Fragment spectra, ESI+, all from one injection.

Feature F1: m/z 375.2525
81.0698(25.6) [C6H9+],
93.0697(36.0) [C7H9+],
95.0856(38.3) [C7H11+],
105.0697(41.5) [C8H9+],
107.0856(27.1) [C8H11+],
119.0855(25.3) [C9H11+],
133.1013(23.3) [C10H13+],
145.1008(20.1) [C11H13+],
147.1170(20.0) [C11H15+],
157.1012(22.3) [C12H13+],
159.1168(21.3) [C12H15+],
169.1006(20.0) [C13H13+],
171.1169(27.7) [C13H15+],
281.1896(44.1) [C20H25O+],
321.2201(55.9) [C23H29O+],
339.2311(81.7) [C23H31O2+],
357.2422(47.6) [C23H33O3+],
375.2523(100.0) [C23H35O4+ (precursor)]
Result: Composition C23H35O4+; not identified further. RT 5.5 min.

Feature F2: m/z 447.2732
81.0698(26.1) [C6H9+],
93.0698(21.3) [C7H9+],
95.0854(26.2),
105.0698(22.5) [C8H9+],
107.0855(21.3) [C8H11+],
111.0076(33.2),
131.0853(16.6) [C10H11+],
133.1011(20.2) [C10H13+],
141.0545(25.2),
145.1010(23.2) [C11H13+],
147.1167(21.9) [C11H15+],
157.1011(18.0) [C12H13+],
159.1167(56.4) [C12H15+],
171.1166(19.3) [C13H15+],
253.1946(100.0) [C19H25+],
393.2416(54.4) [C26H33O3+],
411.2513(47.7) [C26H35O4+],
429.2618(52.7) [C26H37O5+]
Result: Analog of Telocinobufagin (CC12CCC(O)CC1(O)CCC1C2CCC2(C)C(c3ccc(=O)oc3)CCC12O); mass difference +44.0262, +C2H4O. Likely C26H38O6, observed as [M+H]+. Treat the relationship as a lead only. RT 5.5 min.

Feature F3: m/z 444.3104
81.0697(18.3) [C6H9+],
90.0549(100.0) [C3H8NO2+],
93.0699(17.3) [C7H9+],
95.0854(15.4) [C7H11+],
105.0699(19.8) [C8H9+],
107.0852(17.5) [C8H11+],
119.0854(18.4) [C9H11+],
133.1012(17.2) [C10H13+],
145.1008(14.7) [C11H13+],
147.1166(20.4) [C11H15+],
159.1167(26.6) [C12H15+],
161.1321(22.1) [C12H17+],
173.1326(15.0) [C13H17+],
319.2417(25.2) [C24H31+],
337.2520(53.4) [C24H33O+],
355.2626(24.9) [C24H35O2+],
426.2992(54.3) [C27H40NO3+],
444.3099(69.5) [C27H42NO4+ (precursor)]
Result: Ion C27H42NO4+, likely [M+H-2H2O]+ of C27H45NO6; structure open. RT 5.4 min.
Structure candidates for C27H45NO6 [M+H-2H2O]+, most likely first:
- Ala-aMCA, CC(NC(=O)CCC(C)C1CCC2C3C(O)C(O)C4CC(O)CCC4(C)C3CCC12C)C(=O)O (in silico): 0.22
- other: 0.78

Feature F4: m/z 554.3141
81.0698(18.1) [C6H9+],
93.0699(15.1) [C7H9+],
95.0854(21.1) [C7H11+],
105.0697(19.3) [C8H9+],
107.0855(15.3) [C8H11+],
119.0855(17.5) [C9H11+],
126.0219(100.0) [C2H8NO3S+],
145.1011(17.5) [C11H13+],
157.1014(16.1) [C12H13+],
159.1167(33.6) [C12H15+],
161.1324(17.8) [C12H17+],
185.1323(20.5) [C14H17+],
236.0583(19.3) [C8H14NO5S+],
319.2419(24.4),
411.2885(23.8) [C27H39O3+],
500.2817(47.8) [C29H42NO4S+],
518.2927(37.3) [C29H44NO5S+],
536.3036(64.5) [C29H46NO6S+]
Result: Composition C29H48NO7S+; not identified further. RT 5.5 min.

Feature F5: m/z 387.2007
55.0545(56.3) [C4H7+],
67.0543(44.8) [C5H7+],
69.0699(85.2) [C5H9+],
79.0542(37.9) [C6H7+],
81.0698(28.4) [C6H9+],
83.0490(20.3) [C5H7O+],
85.0283(86.9) [C4H5O2+],
97.1011(43.1) [C7H13+],
107.0854(28.1) [C8H11+],
111.0440(25.5) [C6H7O2+],
125.0961(48.4) [C8H13O+],
153.0910(36.4) [C9H13O2+],
171.1015(23.2) [C9H15O3+],
189.1118(36.4) [C9H17O4+],
199.0963(36.8) [C10H15O4+],
239.1637(22.4) [C14H23O3+],
369.1908(43.6) [C19H29O7+],
387.2006(100.0) [C19H31O8+ (precursor)]
Result: Composition C19H31O8+; not identified further. RT 5.5 min.

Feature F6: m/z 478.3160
60.0445(32.2) [C2H6NO+],
95.0854(17.6) [C7H11+],
105.0699(18.9) [C8H9+],
106.0498(61.8) [C3H8NO3+],
107.0854(17.7) [C8H11+],
119.0854(15.9) [C9H11+],
126.0219(40.5),
145.1010(15.6) [C11H13+],
157.1012(17.4) [C12H13+],
209.1323(29.8) [C16H17+],
213.1637(14.5) [C16H21+],
227.1427(19.7) [C16H19O+],
319.2417(21.7) [C24H31+],
335.2361(17.3) [C24H31O+],
337.2519(58.9) [C24H33O+],
442.2944(100.0) [C27H40NO4+],
460.2494(14.6),
460.3051(16.6) [C27H42NO5+]
Result: Composition C27H44NO6+; not identified further. Class: Steroids and steroid derivatives. RT 5.5 min.

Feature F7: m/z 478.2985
81.0698(12.8) [C6H9+],
93.0699(11.3) [C7H9+],
95.0854(11.2) [C7H11+],
105.0698(15.4) [C8H9+],
107.0854(12.8) [C8H11+],
119.0855(12.7) [C9H11+],
124.0426(100.0) [C3H10NO2S+],
126.0219(10.4) [C2H8NO3S+],
133.1011(11.3) [C10H13+],
145.1011(13.1) [C11H13+],
147.1167(10.0) [C11H15+],
157.1010(9.4) [C12H13+],
159.1167(16.1) [C12H15+],
161.1323(11.6) [C12H17+],
319.2414(14.2) [C24H31+],
337.2517(32.8) [C24H33O+],
460.2913(25.2),
478.3049(30.0)
Result: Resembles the [M+H-2H2O]+ spectrum of taurohyocholic acid (CC(CCC(=O)NCCS(=O)(=O)O)C1CCC2C3C(O)C(O)C4CC(O)CCC4(C)C3CCC12C, m/z 480.2778); the precursor differs by +CH2 -O. That gives C27H44NO4S+. The formula is firmer than the structure. RT 5.3 min.

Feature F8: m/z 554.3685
60.0446(65.2),
81.0699(8.9) [C6H9+],
88.0393(16.6) [C3H6NO2+],
93.0699(6.5) [C7H9+],
95.0854(9.4) [C7H11+],
105.0699(6.0) [C8H9+],
106.0498(100.0) [C3H8NO3+],
107.0854(5.2) [C8H11+],
119.0854(5.6) [C9H11+],
133.1015(4.9) [C10H13+],
145.1008(5.6) [C11H13+],
147.1168(5.7) [C11H15+],
159.1169(6.3) [C12H15+],
161.1323(7.1) [C12H17+],
395.2945(7.2) [C27H39O2+],
413.3047(5.6) [C27H41O3+],
500.3369(36.6) [C30H46NO5+],
518.3474(39.3) [C30H48NO6+]
Result: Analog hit: Ser-aMCA | CC(CCC(=O)NC(CO)C(=O)O)C1CCC2C3C(O)C(O)C4CC(O)CCC4(C)C3CCC12C | [M+H]+ | delta +58.0419 | +C3H6O. Ion C30H52NO8+, neutral C30H51NO8. The formula is firmer than the structure. RT 5.4 min.

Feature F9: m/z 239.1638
55.0545(14.3) [C4H7+],
67.0542(12.3) [C5H7+],
69.0699(10.8) [C5H9+],
79.0541(12.0) [C6H7+],
81.0698(19.9) [C6H9+],
83.0854(6.9) [C6H11+],
93.0698(20.3) [C7H9+],
95.0490(8.3) [C6H7O+],
95.0854(16.3) [C7H11+],
97.0647(9.3) [C6H9O+],
105.0698(9.2) [C8H9+],
107.0855(16.9) [C8H11+],
109.0648(42.7) [C7H9O+],
111.0804(8.2),
119.0855(8.9) [C9H11+],
123.0803(7.6) [C8H11O+],
221.1534(37.4) [C14H21O2+],
239.1636(100.0) [C14H23O3+ (precursor)]
Result: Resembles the [M+H-2H2O]+ spectrum of FA 18:2;O3 (m/z 293.2111); the precursor differs by -C4H6. Ion formula C14H23O3+. The formula is firmer than the structure. RT 5.6 min.

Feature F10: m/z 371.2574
81.0698(22.7),
93.0698(24.0) [C7H9+],
95.0854(18.4) [C7H11+],
105.0698(25.7) [C8H9+],
107.0855(25.9) [C8H11+],
119.0856(21.3) [C9H11+],
131.0856(16.4) [C10H11+],
143.0854(16.5) [C11H11+],
145.1012(33.6) [C11H13+],
147.1167(21.7) [C11H15+],
159.1167(28.7) [C12H15+],
173.1324(16.4) [C13H17+],
213.1635(16.8) [C16H21+],
253.1948(44.5) [C19H25+],
255.2102(80.9) [C19H27+],
283.2412(16.2) [C21H31+],
353.2468(54.9) [C24H33O2+],
371.2573(100.0) [C24H35O3+ (precursor)]
Result: Level 3: related to the [M+H-2H2O]+ ion of a known compound, CC(C(O)CC(=O)O)C1CCC2C3C(O)CC4CC(O)CCC4(C)C3CCC12C, with -H2 (-2.0157 Da). That gives C24H35O3+. The formula is firmer than the structure. RT 5.5 min.

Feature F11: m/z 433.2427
55.0544(15.6) [C4H7+],
69.0699(27.1) [C5H9+],
79.0541(17.3) [C6H7+],
81.0699(15.5) [C6H9+],
83.0855(8.7) [C6H11+],
95.0856(24.2) [C7H11+],
97.1013(24.0) [C7H13+],
105.0699(10.2) [C8H9+],
123.0804(53.7) [C8H11O+],
125.0960(25.0) [C8H13O+],
143.0702(12.7) [C7H11O3+],
151.0752(14.7) [C9H11O2+],
169.0861(8.5) [C9H13O3+],
187.0968(18.9) [C9H15O4+],
189.1123(9.4) [C9H17O4+],
229.1433(100.0) [C12H21O4+],
255.1586(38.5) [C14H23O4+],
273.1701(7.6) [C14H25O5+]
Result: Composition C21H37O9+; not identified further. RT 5.5 min.

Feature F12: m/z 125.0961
55.0181(13.7) [C3H3O+],
55.0545(85.6) [C4H7+],
67.0543(14.4) [C5H7+],
69.0336(6.0) [C4H5O+],
69.0699(22.2) [C5H9+],
79.0541(19.7) [C6H7+],
81.0698(36.0) [C6H9+],
83.0491(9.1) [C5H7O+],
83.0854(8.1) [C6H11+],
97.1012(34.9) [C7H13+],
107.0855(18.5) [C8H11+],
125.0961(100.0) [C8H13O+ (precursor)]
Result: Composition C8H13O+; not identified further. Possibly an in-source product of F11. RT 5.6 min.

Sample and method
Species: Mus musculus
Mass spectrometer: Q Exactive
This injection: material: blood serum; extract: 70% methanol
Study: BAAT knockout mouse metabolome
Repository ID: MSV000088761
